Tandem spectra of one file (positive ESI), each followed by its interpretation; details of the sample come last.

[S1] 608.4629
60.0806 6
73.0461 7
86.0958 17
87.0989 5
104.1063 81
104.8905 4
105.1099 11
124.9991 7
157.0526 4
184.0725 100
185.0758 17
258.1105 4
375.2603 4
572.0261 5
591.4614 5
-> LPC 24:0, C32H66NO7P, [M+H]+; lysophosphatidylcholine by its class-specific fragments. Branching and the place of the chain on the backbone are not determined. It comes off at 16.0 min.
Peak formulas, by exact mass: 60.0806 C3H10N+; 86.0958 C5H12N+; 104.1063 C5H14NO+; 124.9991 C2H6O4P+; 184.0725 C5H15NO4P+

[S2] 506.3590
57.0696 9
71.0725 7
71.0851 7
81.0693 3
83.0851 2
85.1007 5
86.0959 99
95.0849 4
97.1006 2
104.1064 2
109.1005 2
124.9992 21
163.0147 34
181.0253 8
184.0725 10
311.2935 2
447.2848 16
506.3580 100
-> The ion is C26H53NO6P+. Class: Glycerophospholipids. It comes off at 16.1 min.
Peak formulas, by exact mass: 57.0696 C4H9+; 71.0851 C5H11+; 85.1007 C6H13+; 86.0959 C5H12N+; 124.9992 C2H6O4P+; 163.0147 C5H8O4P+; 181.0253 C5H10O5P+; 184.0725 C5H15NO4P+; 447.2848 C23H44O6P+ (loss of C3H9N); 506.3580 precursor

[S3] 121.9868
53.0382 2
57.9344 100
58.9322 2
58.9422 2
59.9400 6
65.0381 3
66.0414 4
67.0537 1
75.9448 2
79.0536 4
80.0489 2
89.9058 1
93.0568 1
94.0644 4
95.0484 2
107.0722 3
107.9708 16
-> No confident match or formula. It comes off at 16.1 min.

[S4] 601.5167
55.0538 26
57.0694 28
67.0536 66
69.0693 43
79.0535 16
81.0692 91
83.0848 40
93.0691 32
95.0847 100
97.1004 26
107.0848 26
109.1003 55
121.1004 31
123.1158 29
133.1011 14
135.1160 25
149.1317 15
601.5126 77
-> C39H69O4+; most likely C39H70O5 as [M+H-H2O]+. No structure assigned. Class: Glycerolipids. It comes off at 16.1 min.
Peak formulas, by exact mass: 55.0538 C4H7+; 57.0694 C4H9+; 67.0536 C5H7+; 69.0693 C5H9+; 79.0535 C6H7+; 81.0692 C6H9+; 83.0848 C6H11+; 93.0691 C7H9+; 95.0847 C7H11+; 97.1004 C7H13+; 107.0848 C8H11+; 109.1003 C8H13+; 121.1004 C9H13+; 123.1158 C9H15+; 133.1011 C10H13+; 135.1160 C10H15+; 149.1317 C11H17+; 601.5126 precursor

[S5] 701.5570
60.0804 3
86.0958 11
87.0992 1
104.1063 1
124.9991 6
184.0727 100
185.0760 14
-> [M+H]+ of SM 34:2;O2, C39H77N2O6P (rule-based lipid annotation). Only the total of carbons and double bonds is known. It comes off at 16.1 min.
Peak formulas, by exact mass: 86.0958 C5H12N+; 124.9991 C2H6O4P+; 184.0727 C5H15NO4P+

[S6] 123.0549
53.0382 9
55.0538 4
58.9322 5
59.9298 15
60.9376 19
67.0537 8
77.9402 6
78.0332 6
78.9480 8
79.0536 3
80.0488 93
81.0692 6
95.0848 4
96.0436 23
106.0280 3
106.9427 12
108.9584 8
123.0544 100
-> C6H6N2O, seen as [M+H]+; assigned to Nicotinamide, NC(=O)c1cccnc1. It comes off at 16.0 min.
Chance of each structure for C6H6N2O [M+H]+: Nicotinamide, NC(=O)c1cccnc1 0.97; other 0.03
Peak formulas, by exact mass: 53.0382 C4H5+ (loss of C2H2N2O); 55.0538 C4H7+ (loss of C2N2O); 67.0537 C5H7+ (loss of CN2O); 78.0332 C5H4N+ (loss of CH3NO); 80.0488 C5H6N+ (loss of HNCO); 96.0436 C5H6NO+ (loss of HCN); 123.0544 precursor

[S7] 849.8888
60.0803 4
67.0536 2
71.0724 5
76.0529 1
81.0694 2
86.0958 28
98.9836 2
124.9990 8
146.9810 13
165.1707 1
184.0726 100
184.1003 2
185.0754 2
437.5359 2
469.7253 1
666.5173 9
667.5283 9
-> Unknown. It comes off at 16.0 min.

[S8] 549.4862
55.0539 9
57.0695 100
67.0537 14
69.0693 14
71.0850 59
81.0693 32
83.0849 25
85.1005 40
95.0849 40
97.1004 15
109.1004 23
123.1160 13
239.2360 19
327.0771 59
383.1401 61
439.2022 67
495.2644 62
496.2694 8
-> The ion is C35H65O4+. It comes off at 16.0 min.
Peak formulas, by exact mass: 55.0539 C4H7+; 57.0695 C4H9+; 67.0537 C5H7+; 69.0693 C5H9+; 71.0850 C5H11+; 81.0693 C6H9+; 83.0849 C6H11+; 85.1005 C6H13+; 95.0849 C7H11+; 97.1004 C7H13+; 109.1004 C8H13+; 123.1160 C9H15+; 239.2360 C16H31O+

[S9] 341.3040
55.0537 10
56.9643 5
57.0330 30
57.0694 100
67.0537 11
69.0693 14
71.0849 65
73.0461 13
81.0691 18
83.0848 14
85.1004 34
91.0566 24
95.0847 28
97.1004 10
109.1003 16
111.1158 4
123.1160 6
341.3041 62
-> The ion is C21H41O3+. Possibly formed in the source. It comes off at 16.1 min.
Peak formulas, by exact mass: 55.0537 C4H7+; 57.0330 C3H5O+; 57.0694 C4H9+; 67.0537 C5H7+; 69.0693 C5H9+; 71.0849 C5H11+; 81.0691 C6H9+; 83.0848 C6H11+; 85.1004 C6H13+; 95.0847 C7H11+; 97.1004 C7H13+; 109.1003 C8H13+; 111.1158 C8H15+; 123.1160 C9H15+; 341.3041 precursor

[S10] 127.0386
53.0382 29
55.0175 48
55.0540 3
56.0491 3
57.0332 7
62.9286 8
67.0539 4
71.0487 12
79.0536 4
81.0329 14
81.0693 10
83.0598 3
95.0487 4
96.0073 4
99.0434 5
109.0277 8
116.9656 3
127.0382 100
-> The ion is C6H7O3+. It comes off at 16.0 min.
Peak formulas, by exact mass: 53.0382 C4H5+ (loss of C2H2O3); 55.0175 C3H3O+ (loss of C3H4O2); 55.0540 C4H7+ (loss of C2O3); 57.0332 C3H5O+ (loss of C3H2O2); 71.0487 C4H7O+ (loss of C2O2); 81.0329 C5H5O+ (loss of CH2O2); 99.0434 C5H7O2+ (loss of CO); 109.0277 C6H5O2+ (loss of H2O); 127.0382 precursor

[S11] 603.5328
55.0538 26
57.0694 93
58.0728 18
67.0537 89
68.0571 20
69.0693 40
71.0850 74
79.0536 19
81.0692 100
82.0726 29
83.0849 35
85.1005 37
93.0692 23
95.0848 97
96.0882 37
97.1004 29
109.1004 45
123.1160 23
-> The ion is C39H71O4+. It comes off at 16.0 min.
Peak formulas, by exact mass: 55.0538 C4H7+; 57.0694 C4H9+; 67.0537 C5H7+; 69.0693 C5H9+; 71.0850 C5H11+; 79.0536 C6H7+; 81.0692 C6H9+; 83.0849 C6H11+; 85.1005 C6H13+; 93.0692 C7H9+; 95.0848 C7H11+; 97.1004 C7H13+; 109.1004 C8H13+; 123.1160 C9H15+

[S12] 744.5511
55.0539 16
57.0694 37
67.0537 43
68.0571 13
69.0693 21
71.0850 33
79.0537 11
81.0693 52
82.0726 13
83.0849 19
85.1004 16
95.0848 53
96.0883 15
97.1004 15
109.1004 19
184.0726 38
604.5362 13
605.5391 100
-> The ion is C41H79NO8P+. It comes off at 16.0 min.
Peak formulas, by exact mass: 55.0539 C4H7+; 57.0694 C4H9+; 67.0537 C5H7+; 69.0693 C5H9+; 71.0850 C5H11+; 79.0537 C6H7+; 81.0693 C6H9+; 83.0849 C6H11+; 85.1004 C6H13+; 95.0848 C7H11+; 97.1004 C7H13+; 109.1004 C8H13+; 184.0726 C5H15NO4P+

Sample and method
Organism or sample type: Homo sapiens
Acquired on: Orbitrap Fusion Lumos
This injection: method: C18 HSS T3, positive mode; material: plasma (NIST RM 8231 suite); group: suite 3 material C; extract: cold ethanol protein precipitation
Title: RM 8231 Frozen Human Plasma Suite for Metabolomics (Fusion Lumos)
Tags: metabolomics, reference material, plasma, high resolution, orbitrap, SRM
